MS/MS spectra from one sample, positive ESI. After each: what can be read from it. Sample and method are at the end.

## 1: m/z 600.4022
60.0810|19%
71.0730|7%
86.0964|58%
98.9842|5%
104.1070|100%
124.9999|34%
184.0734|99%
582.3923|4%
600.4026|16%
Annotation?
LPC 24:4, C32H58NO7P, [M+H]+; lysophosphatidylcholine by its class-specific fragments. The chain is known only by its carbons and double bonds. Elutes at 3.1 min.
Annotated peaks: 600.4026 C32H59NO7P+ (precursor); 582.3923 C32H57NO6P+ (H2O lost); 184.0734 C5H15NO4P+; 124.9999 C2H6O4P+; 104.1070 C5H14NO+; 98.9842 H4O4P+; 86.0964 C5H12N+; 60.0810 C3H10N+

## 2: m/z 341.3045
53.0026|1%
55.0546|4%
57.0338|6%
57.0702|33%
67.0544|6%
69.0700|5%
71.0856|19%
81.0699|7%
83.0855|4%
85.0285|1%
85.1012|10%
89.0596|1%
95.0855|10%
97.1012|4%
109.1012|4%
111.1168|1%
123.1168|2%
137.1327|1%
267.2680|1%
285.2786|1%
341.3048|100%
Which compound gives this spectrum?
Ion formula C21H41O3+; adduct and structure open. Likely class: Glycerolipids. Confidence 1.00. Elutes at 3.1 min.
Annotated peaks: 341.3048 C21H41O3+ (precursor); 123.1168 C9H15+; 109.1012 C8H13+; 97.1012 C7H13+; 95.0855 C7H11+; 85.1012 C6H13+; 83.0855 C6H11+; 81.0699 C6H9+; 71.0856 C5H11+; 69.0700 C5H9+; 67.0544 C5H7+; 57.0702 C4H9+; 57.0338 C3H5O+; 55.0546 C4H7+

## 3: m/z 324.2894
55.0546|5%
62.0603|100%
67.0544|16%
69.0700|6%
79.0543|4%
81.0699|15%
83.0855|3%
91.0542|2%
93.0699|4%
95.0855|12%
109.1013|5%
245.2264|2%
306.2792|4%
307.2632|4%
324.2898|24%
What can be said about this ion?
Lipid NAE 18:2 (C20H37NO2, [M+H]+); chains and positions are not fixed. Confidence 0.99. Elutes at 3.1 min.
Annotated peaks: 324.2898 C20H38NO2+ (precursor); 307.2632 C20H35O2+ (NH3 lost); 109.1013 C8H13+; 95.0855 C7H11+; 81.0699 C6H9+; 69.0700 C5H9+; 67.0544 C5H7+; 62.0603 C2H8NO+; 55.0546 C4H7+

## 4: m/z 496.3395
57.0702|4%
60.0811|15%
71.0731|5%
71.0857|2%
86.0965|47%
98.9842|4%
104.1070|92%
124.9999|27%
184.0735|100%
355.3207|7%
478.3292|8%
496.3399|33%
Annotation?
Ion formula C24H51NO7P+; adduct and structure open. Likely class: Glycerophospholipids. Confidence 1.00. Elutes at 3.1 min.
Annotated peaks: 496.3399 C24H51NO7P+ (precursor); 478.3292 C24H49NO6P+ (H2O lost); 355.3207 C22H43O3+; 184.0735 C5H15NO4P+; 124.9999 C2H6O4P+; 104.1070 C5H14NO+; 86.0965 C5H12N+; 60.0811 C3H10N+

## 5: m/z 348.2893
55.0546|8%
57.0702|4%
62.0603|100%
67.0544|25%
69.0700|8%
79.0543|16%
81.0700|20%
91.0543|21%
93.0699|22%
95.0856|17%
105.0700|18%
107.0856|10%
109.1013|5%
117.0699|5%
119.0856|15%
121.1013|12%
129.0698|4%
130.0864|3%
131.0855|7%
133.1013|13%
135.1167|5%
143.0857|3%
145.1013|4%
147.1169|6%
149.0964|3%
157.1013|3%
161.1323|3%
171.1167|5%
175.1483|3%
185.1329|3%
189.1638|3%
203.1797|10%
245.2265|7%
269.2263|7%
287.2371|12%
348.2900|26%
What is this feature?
NAE 20:4, C22H37NO2, [M+H]+; N-acylethanolamine by its class-specific fragments. The chain is known only by its carbons and double bonds. Elutes at 3.1 min.
Annotated peaks: 348.2900 C22H38NO2+ (precursor); 287.2371 C20H31O+ (C2H7NO lost); 269.2263 C20H29+ (C2H9NO2 lost); 245.2265 C18H29+; 203.1797 C15H23+; 171.1167 C13H15+; 147.1169 C11H15+; 145.1013 C11H13+; 135.1167 C10H15+; 133.1013 C10H13+; 131.0855 C10H11+; 121.1013 C9H13+; 119.0856 C9H11+; 117.0699 C9H9+; 109.1013 C8H13+; 107.0856 C8H11+; 105.0700 C8H9+; 95.0856 C7H11+; 93.0699 C7H9+; 91.0543 C7H7+; 81.0700 C6H9+; 79.0543 C6H7+; 69.0700 C5H9+; 67.0544 C5H7+; 62.0603 C2H8NO+; 55.0546 C4H7+

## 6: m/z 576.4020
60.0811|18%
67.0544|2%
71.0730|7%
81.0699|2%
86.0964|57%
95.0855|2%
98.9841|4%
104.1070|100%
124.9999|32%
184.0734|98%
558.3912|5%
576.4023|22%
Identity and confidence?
Level 3: LPC 22:2 | C30H58NO7P | [M+H]+. Double-bond position and branching are not determined. Elutes at 3.1 min.
Annotated peaks: 576.4023 C30H59NO7P+ (precursor); 558.3912 C30H57NO6P+ (H2O lost); 184.0734 C5H15NO4P+; 124.9999 C2H6O4P+; 104.1070 C5H14NO+; 98.9841 H4O4P+; 86.0964 C5H12N+; 60.0811 C3H10N+

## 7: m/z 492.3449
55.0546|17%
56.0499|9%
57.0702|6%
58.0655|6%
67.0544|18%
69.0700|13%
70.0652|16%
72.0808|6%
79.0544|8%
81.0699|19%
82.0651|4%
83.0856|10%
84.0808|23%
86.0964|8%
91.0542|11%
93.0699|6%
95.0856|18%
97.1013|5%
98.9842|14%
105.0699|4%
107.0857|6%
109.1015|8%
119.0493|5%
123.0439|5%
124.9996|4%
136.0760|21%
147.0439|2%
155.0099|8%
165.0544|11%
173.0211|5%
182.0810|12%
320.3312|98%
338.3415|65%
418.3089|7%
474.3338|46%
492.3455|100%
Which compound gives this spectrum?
Lipid LPE O-20:2 (C25H50NO6P, [M+H]+); chains and positions are not fixed. Confidence 0.91. Elutes at 3.1 min.
Annotated peaks: 492.3455 C25H51NO6P+ (precursor); 474.3338 C25H49NO5P+ (H2O lost); 418.3089 C22H45NO4P+ (C3H6O2 lost); 338.3415 C22H44NO+; 320.3312 C22H42N+; 182.0810 C9H12NO3+; 173.0211 C3H10O6P+; 165.0544 C9H9O3+; 155.0099 C3H8O5P+; 136.0760 C8H10NO+; 123.0439 C7H7O2+; 119.0493 C8H7O+; 109.1015 C8H13+; 107.0857 C8H11+; 105.0699 C8H9+; 98.9842 H4O4P+; 97.1013 C7H13+; 95.0856 C7H11+; 93.0699 C7H9+; 91.0542 C7H7+; 86.0964 C5H12N+; 84.0808 C5H10N+; 83.0856 C6H11+; 82.0651 C5H8N+; 81.0699 C6H9+; 79.0544 C6H7+; 72.0808 C4H10N+; 70.0652 C4H8N+; 69.0700 C5H9+; 67.0544 C5H7+; 58.0655 C3H8N+; 57.0702 C4H9+; 56.0499 C3H6N+; 55.0546 C4H7+

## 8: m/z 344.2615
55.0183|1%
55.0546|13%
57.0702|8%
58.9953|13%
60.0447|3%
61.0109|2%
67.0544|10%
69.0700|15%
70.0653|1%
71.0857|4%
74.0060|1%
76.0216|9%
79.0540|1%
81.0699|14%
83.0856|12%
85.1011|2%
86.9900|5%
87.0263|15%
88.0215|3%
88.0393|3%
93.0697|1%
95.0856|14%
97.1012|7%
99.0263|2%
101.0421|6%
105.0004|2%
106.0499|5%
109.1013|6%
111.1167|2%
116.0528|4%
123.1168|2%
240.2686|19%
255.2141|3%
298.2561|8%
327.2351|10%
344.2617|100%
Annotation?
C19H38NO2S+; most likely C19H37NO2S as [M+H]+. No structure assigned. Likely class: Carboxylic acids and derivatives. Confidence 0.98. Elutes at 3.1 min.
Annotated peaks: 344.2617 C19H38NO2S+ (precursor); 327.2351 C19H35O2S+ (NH3 lost); 298.2561 C18H36NS+ (CH2O2 lost); 255.2141 C16H31S+ (C3H7NO2 lost); 240.2686 C16H34N+; 123.1168 C9H15+; 116.0528 C5H10NS+; 111.1167 C8H15+; 109.1013 C8H13+; 105.0004 C3H5O2S+; 101.0421 C5H9S+; 99.0263 C5H7S+; 97.1012 C7H13+; 95.0856 C7H11+; 93.0697 C7H9+; 88.0393 C3H6NO2+; 88.0215 C3H6NS+; 87.0263 C4H7S+; 86.9900 C3H3OS+; 85.1011 C6H13+; 83.0856 C6H11+; 81.0699 C6H9+; 79.0540 C6H7+; 76.0216 C2H6NS+; 74.0060 C2H4NS+; 71.0857 C5H11+; 70.0653 C4H8N+; 69.0700 C5H9+; 67.0544 C5H7+; 61.0109 C2H5S+; 60.0447 C2H6NO+; 58.9953 C2H3S+; 57.0702 C4H9+; 55.0546 C4H7+; 55.0183 C3H3O+
Possible structures for C19H37NO2S [M+H]+ (probability): CCCCCCCCCCCCCCCC1NC(C(=O)O)CS1 (in silico) 0.21; not listed 0.79

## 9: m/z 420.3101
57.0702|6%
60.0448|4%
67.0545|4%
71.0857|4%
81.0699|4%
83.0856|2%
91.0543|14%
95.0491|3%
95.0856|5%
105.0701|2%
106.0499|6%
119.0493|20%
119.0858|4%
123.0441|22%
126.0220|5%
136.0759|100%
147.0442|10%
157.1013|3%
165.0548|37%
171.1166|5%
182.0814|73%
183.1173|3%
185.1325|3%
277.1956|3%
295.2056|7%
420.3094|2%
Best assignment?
Tyr-C16:0, C25H41NO4, [M+H]+, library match (level 2). SMILES CCCCCCCCCCCCCCCC(=O)NC(Cc1ccc(O)cc1)C(=O)O Branching and double-bond position are not determined by this spectrum. Class: Organic acids and derivatives / Carboxylic acids and derivatives. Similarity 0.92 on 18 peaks. Elutes at 3.1 min.
Annotated peaks: 420.3094 C25H42NO4+ (precursor); 182.0814 C9H12NO3+; 171.1166 C13H15+; 165.0548 C9H9O3+; 147.0442 C9H7O2+; 136.0759 C8H10NO+; 123.0441 C7H7O2+; 119.0858 C9H11+; 119.0493 C8H7O+; 106.0499 C3H8NO3+; 95.0856 C7H11+; 95.0491 C6H7O+; 91.0543 C7H7+; 83.0856 C6H11+; 81.0699 C6H9+; 71.0857 C5H11+; 67.0545 C5H7+; 60.0448 C2H6NO+; 57.0702 C4H9+

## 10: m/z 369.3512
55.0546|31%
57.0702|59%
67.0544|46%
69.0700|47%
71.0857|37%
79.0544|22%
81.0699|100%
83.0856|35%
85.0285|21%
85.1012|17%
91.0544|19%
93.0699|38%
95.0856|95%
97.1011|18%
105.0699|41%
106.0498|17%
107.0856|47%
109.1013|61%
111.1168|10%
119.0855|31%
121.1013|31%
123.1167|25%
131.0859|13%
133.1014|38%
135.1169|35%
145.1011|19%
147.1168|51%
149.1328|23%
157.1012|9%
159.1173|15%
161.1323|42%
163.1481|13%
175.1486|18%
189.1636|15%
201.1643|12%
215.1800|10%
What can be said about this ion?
Not annotated. Elutes at 3.1 min.

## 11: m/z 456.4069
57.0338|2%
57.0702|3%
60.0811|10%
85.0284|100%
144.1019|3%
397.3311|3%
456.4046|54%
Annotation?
Ion formula C27H54NO4+; adduct and structure open. Likely class: Fatty Acyls. Confidence 1.00. Elutes at 3.1 min.
Annotated peaks: 456.4046 C27H54NO4+ (precursor); 85.0284 C4H5O2+; 60.0811 C3H10N+

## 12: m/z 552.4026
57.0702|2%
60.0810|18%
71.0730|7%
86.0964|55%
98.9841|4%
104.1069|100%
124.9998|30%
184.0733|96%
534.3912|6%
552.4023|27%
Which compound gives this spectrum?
Level 3: LPC 20:0 | C28H58NO7P | [M+H]+. Elutes at 3.1 min.
Annotated peaks: 552.4023 C28H59NO7P+ (precursor); 534.3912 C28H57NO6P+ (H2O lost); 184.0733 C5H15NO4P+; 124.9998 C2H6O4P+; 104.1069 C5H14NO+; 86.0964 C5H12N+; 60.0810 C3H10N+

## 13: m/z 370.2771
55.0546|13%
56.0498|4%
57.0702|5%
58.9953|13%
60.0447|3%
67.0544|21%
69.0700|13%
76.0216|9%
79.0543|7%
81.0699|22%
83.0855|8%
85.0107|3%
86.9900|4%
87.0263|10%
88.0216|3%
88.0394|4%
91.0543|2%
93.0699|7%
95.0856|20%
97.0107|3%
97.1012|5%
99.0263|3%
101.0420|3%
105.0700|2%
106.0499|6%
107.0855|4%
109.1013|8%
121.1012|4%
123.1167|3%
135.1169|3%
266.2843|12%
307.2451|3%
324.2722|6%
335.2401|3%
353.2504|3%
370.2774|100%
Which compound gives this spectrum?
Tentative composition C21H40NO2S+. Confidence 0.66. Elutes at 3.2 min.
Annotated peaks: 370.2774 C21H40NO2S+ (precursor); 353.2504 C21H37O2S+ (NH3 lost); 335.2401 C21H35OS+ (H2O + NH3 lost); 324.2722 C20H38NS+ (CH2O2 lost); 307.2451 C20H35S+ (CH5NO2 lost); 266.2843 C18H36N+; 135.1169 C10H15+; 123.1167 C9H15+; 121.1012 C9H13+; 109.1013 C8H13+; 107.0855 C8H11+; 105.0700 C8H9+; 101.0420 C5H9S+; 99.0263 C5H7S+; 97.1012 C7H13+; 97.0107 C5H5S+; 95.0856 C7H11+; 93.0699 C7H9+; 91.0543 C7H7+; 88.0394 C3H6NO2+; 88.0216 C3H6NS+; 87.0263 C4H7S+; 86.9900 C3H3OS+; 85.0107 C4H5S+; 83.0855 C6H11+; 81.0699 C6H9+; 79.0543 C6H7+; 76.0216 C2H6NS+; 69.0700 C5H9+; 67.0544 C5H7+; 60.0447 C2H6NO+; 58.9953 C2H3S+; 57.0702 C4H9+; 56.0498 C3H6N+; 55.0546 C4H7+
Possible structures for C21H39NO2S [M+H]+ (probability): CCCCCCCCC=CCCCCCCCC1NC(C(=O)O)CS1 (in silico) 0.16; not listed 0.84

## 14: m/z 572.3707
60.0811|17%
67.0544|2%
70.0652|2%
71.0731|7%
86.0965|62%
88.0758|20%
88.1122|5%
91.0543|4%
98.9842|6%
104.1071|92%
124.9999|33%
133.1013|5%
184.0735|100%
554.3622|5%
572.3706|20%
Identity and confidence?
LPC 22:4, C30H54NO7P, [M+H]+; lysophosphatidylcholine by its class-specific fragments. Elutes at 3.2 min.
Annotated peaks: 572.3706 C30H55NO7P+ (precursor); 554.3622 C30H53NO6P+ (H2O lost); 184.0735 C5H15NO4P+; 133.1013 C10H13+; 124.9999 C2H6O4P+; 104.1071 C5H14NO+; 98.9842 H4O4P+; 88.1122 C5H14N+; 88.0758 C4H10NO+; 86.0965 C5H12N+; 60.0811 C3H10N+

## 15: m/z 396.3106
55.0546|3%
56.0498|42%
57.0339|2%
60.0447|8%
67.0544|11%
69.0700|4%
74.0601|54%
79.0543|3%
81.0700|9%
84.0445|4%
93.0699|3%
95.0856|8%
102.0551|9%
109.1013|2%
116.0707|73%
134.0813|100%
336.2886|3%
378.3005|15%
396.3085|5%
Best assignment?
Ion formula C23H42NO4+; adduct and structure open. Likely class: Carboxylic acids and derivatives. Confidence 1.00. Elutes at 3.2 min.
Annotated peaks: 396.3085 C23H42NO4+ (precursor); 378.3005 C23H40NO3+ (H2O lost); 134.0813 C5H12NO3+; 116.0707 C5H10NO2+; 102.0551 C4H8NO2+; 95.0856 C7H11+; 81.0700 C6H9+; 74.0601 C3H8NO+; 67.0544 C5H7+; 60.0447 C2H6NO+; 56.0498 C3H6N+

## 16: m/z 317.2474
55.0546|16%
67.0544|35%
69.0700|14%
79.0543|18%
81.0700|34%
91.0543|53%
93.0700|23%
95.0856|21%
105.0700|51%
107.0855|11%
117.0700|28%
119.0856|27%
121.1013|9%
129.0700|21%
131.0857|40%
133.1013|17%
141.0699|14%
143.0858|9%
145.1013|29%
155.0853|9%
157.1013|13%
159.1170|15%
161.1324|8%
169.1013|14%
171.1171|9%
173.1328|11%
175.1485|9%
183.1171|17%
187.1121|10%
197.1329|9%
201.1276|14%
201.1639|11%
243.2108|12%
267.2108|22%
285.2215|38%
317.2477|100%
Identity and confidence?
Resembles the [M+H-H2O]+ spectrum of FA 20:4;O (m/z 303.2319); the precursor differs by +CH2. (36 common, 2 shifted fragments) That gives C21H33O2+. Most simply one more CH2 (methylated form or homolog), position undetermined. Elutes at 3.2 min.
Annotated peaks: 317.2477 C21H33O2+ (precursor); 285.2215 C20H29O+ (CH4O lost); 267.2108 C20H27+ (CH6O2 lost); 243.2108 C18H27+ (C3H6O2 lost); 201.1639 C15H21+; 201.1276 C14H17O+; 187.1121 C13H15O+; 175.1485 C13H19+; 173.1328 C13H17+; 171.1171 C13H15+; 169.1013 C13H13+; 161.1324 C12H17+; 159.1170 C12H15+; 157.1013 C12H13+; 155.0853 C12H11+; 145.1013 C11H13+; 143.0858 C11H11+; 141.0699 C11H9+; 133.1013 C10H13+; 131.0857 C10H11+; 129.0700 C10H9+; 121.1013 C9H13+; 119.0856 C9H11+; 117.0700 C9H9+; 107.0855 C8H11+; 105.0700 C8H9+; 95.0856 C7H11+; 93.0700 C7H9+; 91.0543 C7H7+; 81.0700 C6H9+; 79.0543 C6H7+; 69.0700 C5H9+; 67.0544 C5H7+; 55.0546 C4H7+

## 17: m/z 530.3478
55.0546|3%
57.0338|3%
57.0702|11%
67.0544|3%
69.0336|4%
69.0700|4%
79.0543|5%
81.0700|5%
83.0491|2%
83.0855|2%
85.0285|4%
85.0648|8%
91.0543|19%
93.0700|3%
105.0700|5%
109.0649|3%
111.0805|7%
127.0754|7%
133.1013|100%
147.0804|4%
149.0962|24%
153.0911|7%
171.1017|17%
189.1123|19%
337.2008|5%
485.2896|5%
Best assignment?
Ion formula C31H48NO6+; adduct and structure open. Likely class: Benzene and substituted derivatives. Confidence 0.97. Elutes at 3.2 min.
Annotated peaks: 485.2896 C29H41O6+ (C2H7N lost); 337.2008 C19H29O5+; 189.1123 C9H17O4+; 171.1017 C9H15O3+; 153.0911 C9H13O2+; 149.0962 C10H13O+; 133.1013 C10H13+; 127.0754 C7H11O2+; 111.0805 C7H11O+; 105.0700 C8H9+; 91.0543 C7H7+; 85.0648 C5H9O+; 81.0700 C6H9+; 79.0543 C6H7+; 69.0700 C5H9+; 69.0336 C4H5O+; 57.0702 C4H9+

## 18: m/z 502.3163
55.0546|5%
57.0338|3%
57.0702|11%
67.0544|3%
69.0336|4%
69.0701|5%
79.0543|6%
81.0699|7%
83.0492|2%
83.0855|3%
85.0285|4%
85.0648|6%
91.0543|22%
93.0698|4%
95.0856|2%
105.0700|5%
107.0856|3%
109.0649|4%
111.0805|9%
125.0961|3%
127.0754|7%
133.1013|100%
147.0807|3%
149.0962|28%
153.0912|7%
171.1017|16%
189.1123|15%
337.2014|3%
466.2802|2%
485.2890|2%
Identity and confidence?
[M+NH4]+ of C29H40O6; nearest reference C1(c2ccc(CCC)cc2)OC(CCC)C2OC(c3ccc(CCC)cc3)OC(C(O)CO)C2O1, or a close isomer. Belongs to Benzene and substituted derivatives. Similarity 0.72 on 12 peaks. Elutes at 3.2 min.
Annotated peaks: 485.2890 C29H41O6+ (NH3 lost); 189.1123 C9H17O4+; 171.1017 C9H15O3+; 153.0912 C9H13O2+; 149.0962 C10H13O+; 147.0807 C10H11O+; 133.1013 C10H13+; 109.0649 C7H9O+; 105.0700 C8H9+; 91.0543 C7H7+; 85.0648 C5H9O+; 79.0543 C6H7+

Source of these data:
Organism or sample type: Mus musculus
Acquired on: Q Exactive
Setting: jejunum
Distance from anus: 25 cm
Method: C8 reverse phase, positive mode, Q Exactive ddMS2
Material: small intestine tissue
Time: 89 days post infection
Health: Chagas disease
Treatment: Trypanosoma cruzi infection
Study: Mice GIMap Small-Intestine Positive
